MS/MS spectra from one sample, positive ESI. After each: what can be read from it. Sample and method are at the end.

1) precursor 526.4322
87.044 3
89.059 100
133.086 67
177.112 12
183.175 4 C12H23O+
195.123 3
213.941 6
215.957 20
221.140 3
239.149 5 C10H23O6+
271.983 42
283.176 5 C12H27O7+
327.202 50 C14H31O8+ (loss of C13H29N)
Result: C27H60NO8+; most likely C27H56O8 as [M+NH4]+. No structure assigned. Class: Organooxygen compounds. Eluted at 9.6 min.
Ranked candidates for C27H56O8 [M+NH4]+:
  CCCCCCCCCCCCCOCCOCCOCCOCCOCCOCCOCCO (0.19)
  CCCCCCCCCCCC(C)OCCOCCOCCOCCOCCOCCOCCO (in silico) (0.10)
  none of these (0.71)

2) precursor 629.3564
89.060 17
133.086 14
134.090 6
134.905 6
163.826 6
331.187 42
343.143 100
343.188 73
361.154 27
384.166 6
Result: Not annotated. Eluted at 9.0 min.

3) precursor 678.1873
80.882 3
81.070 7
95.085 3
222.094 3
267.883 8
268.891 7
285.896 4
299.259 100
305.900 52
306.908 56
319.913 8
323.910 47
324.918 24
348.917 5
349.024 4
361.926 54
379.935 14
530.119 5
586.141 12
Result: No annotation. Eluted at 8.3 min.

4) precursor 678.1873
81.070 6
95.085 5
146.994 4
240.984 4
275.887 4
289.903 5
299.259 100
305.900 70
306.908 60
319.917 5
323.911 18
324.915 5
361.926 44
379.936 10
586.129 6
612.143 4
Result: No confident match or formula. Eluted at 8.1 min.

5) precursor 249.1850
55.054 15 C4H7+ (loss of C12H18O2)
57.033 3
57.070 5 C4H9+ (loss of C12H16O2)
67.054 61 C5H7+ (loss of C11H18O2)
69.070 8 C5H9+ (loss of C11H16O2)
71.049 3
79.054 16 C6H7+ (loss of C10H18O2)
81.070 72 C6H9+ (loss of C10H16O2)
83.085 6 C6H11+ (loss of C10H14O2)
85.065 3
91.054 9 C7H7+ (loss of C9H18O2)
93.070 19 C7H9+ (loss of C9H16O2)
94.073 3
95.085 100 C7H11+ (loss of C9H14O2)
97.065 4 C6H9O+ (loss of C10H16O)
105.070 5 C8H9+ (loss of C8H16O2)
107.085 12 C8H11+ (loss of C8H14O2)
108.089 3
109.101 40 C8H13+ (loss of C8H12O2)
111.080 4
119.086 4 C9H11+ (loss of C7H14O2)
121.101 11 C9H13+ (loss of C7H12O2)
123.117 8 C9H15+ (loss of C7H10O2)
133.101 4 C10H13+ (loss of C6H12O2)
135.117 6 C10H15+ (loss of C6H10O2)
145.101 3
149.132 3
159.117 3
Result: Ion formula C16H25O2+; adduct and structure open. Eluted at 8.0 min.

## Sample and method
Organism: Amycolatopsis japonicum
Instrument: Orbitrap ID-X
Preparation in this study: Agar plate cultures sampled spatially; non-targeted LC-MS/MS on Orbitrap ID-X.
Genotype: EDDS gene deletion mutant
Setting: agar plate
Dataset: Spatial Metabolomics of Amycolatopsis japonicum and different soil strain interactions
Keywords: Amycolatopsis japonicum, Soil bacteria, Metabolic interaction
Repository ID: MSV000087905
